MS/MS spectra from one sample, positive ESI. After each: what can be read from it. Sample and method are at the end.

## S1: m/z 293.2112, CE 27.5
67.055 29 C5H7+
69.071 25 C5H9+
81.071 34 C6H9+
91.055 21 C7H7+
93.070 24 C7H9+
95.086 21 C7H11+ loss of C11H18O3
105.070 28 C8H9+ loss of C10H20O3
133.101 18 C10H13+ loss of C8H16O3
275.201 100 C18H27O2+ loss of H2O
293.211 33 C18H29O3+ (precursor)
Interpretation: Ion C18H29O3+, likely [M+H]+ of C18H28O3; structure open.

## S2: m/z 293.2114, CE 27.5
55.055 35 C4H7+
67.055 38 C5H7+
69.071 62 C5H9+
79.055 34 C6H7+
81.071 56 C6H9+
93.071 31 C7H9+
111.008 62 C5H3O3+ loss of C13H26
139.039 39 C7H7O3+ loss of C11H22
275.200 31
293.211 100 C18H29O3+ (precursor)
Interpretation: Ion formula C18H29O3+; adduct and structure open.
Ranked candidates for C18H28O3 [M+H]+: 4-hydroxy-6-[(E)-tridec-6-enyl]pyran-2-one, CCCCCCC=CCCCCCc1cc(O)cc(=O)o1 (29%) | something else (71%)

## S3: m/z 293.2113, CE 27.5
55.055 50 C4H7+
67.055 51 C5H7+
79.055 93 C6H7+
81.071 42 C6H9+
93.071 45 C7H9+
107.050 53 C7H7O+ loss of C11H22O2
107.086 75 C8H11+ loss of C10H18O3
125.096 34 C8H13O+ loss of C10H16O2
149.096 92 C10H13O+ loss of C8H16O2
275.201 100 C18H27O2+ loss of H2O
Interpretation: Ion formula C18H29O3+; adduct and structure open.

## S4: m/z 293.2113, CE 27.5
79.055 41 C6H7+
81.071 52 C6H9+
95.086 54 C7H11+ loss of C11H18O3
113.096 33 C7H13O+ loss of C11H16O2
135.081 37 C9H11O+ loss of C9H18O2
205.086 43
219.138 39 C14H19O2+ loss of C4H10O
247.133 41
275.201 57 C18H27O2+ loss of H2O
293.211 100 C18H29O3+ (precursor)
Interpretation: Ion formula C18H29O3+; adduct and structure open.

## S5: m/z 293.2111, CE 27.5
67.055 45 C5H7+
79.055 46 C6H7+
81.071 100 C6H9+
91.055 35 C7H7+
93.071 32 C7H9+
95.086 31 C7H11+ loss of C11H18O3
105.070 36 C8H9+ loss of C10H20O3
119.086 37 C9H11+ loss of C9H18O3
275.201 63 C18H27O2+ loss of H2O
293.211 43 C18H29O3+ (precursor)
Interpretation: Ion formula C18H29O3+; adduct and structure open.

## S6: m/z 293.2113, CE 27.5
81.071 38 C6H9+
93.071 27 C7H9+
95.086 48 C7H11+ loss of C11H18O3
107.086 26 C8H11+ loss of C10H18O3
113.097 25 C7H13O+ loss of C11H16O2
121.102 28 C9H13+ loss of C9H16O3
219.138 34 C14H19O2+ loss of C4H10O
237.149 25 C14H21O3+ loss of C4H8
275.201 44 C18H27O2+ loss of H2O
293.211 100 C18H29O3+ (precursor)
Interpretation: Ion formula C18H29O3+; adduct and structure open.

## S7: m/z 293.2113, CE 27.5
67.055 21 C5H7+
79.055 21 C6H7+
81.071 22 C6H9+
91.055 21 C7H7+
93.071 20 C7H9+
95.086 16 C7H11+ loss of C11H18O3
105.070 16 C8H9+ loss of C10H20O3
107.086 16 C8H11+ loss of C10H18O3
219.175 100 C15H23O+ loss of C3H6O2
275.201 19 C18H27O2+ loss of H2O
Interpretation: Ion formula C18H29O3+; adduct and structure open.

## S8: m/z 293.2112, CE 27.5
81.071 25 C6H9+
93.070 16 C7H9+
95.086 40 C7H11+ loss of C11H18O3
113.097 27 C7H13O+ loss of C11H16O2
121.101 16 C9H13+ loss of C9H16O3
135.081 26 C9H11O+ loss of C9H18O2
219.138 37 C14H19O2+ loss of C4H10O
237.149 32 C14H21O3+ loss of C4H8
275.201 44 C18H27O2+ loss of H2O
293.211 100 C18H29O3+ (precursor)
Interpretation: Ion C18H29O3+, likely [M+H]+ of C18H28O3; structure open.
Ranked candidates for C18H28O3 [M+H]+: FA 18:4+1O, CCC=CCC1C(=O)C=CC1CCCCCCCC(=O)O (7%) | CC(=O)CCC1C(C)=CC(=O)C2C(C)(C)CC(O)CC12C (5%) | CC1C(C)C2OC1C1C3OC(C21)C1C3C(C)(C)OC1(C)C (4%) | something else (84%)

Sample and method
Study organism: Nephrolepis auriculata
Acquired on: Q Exactive
Data set: Reference metabolome of Nephrolepis auriculata, several tissues, redundant spectra removed
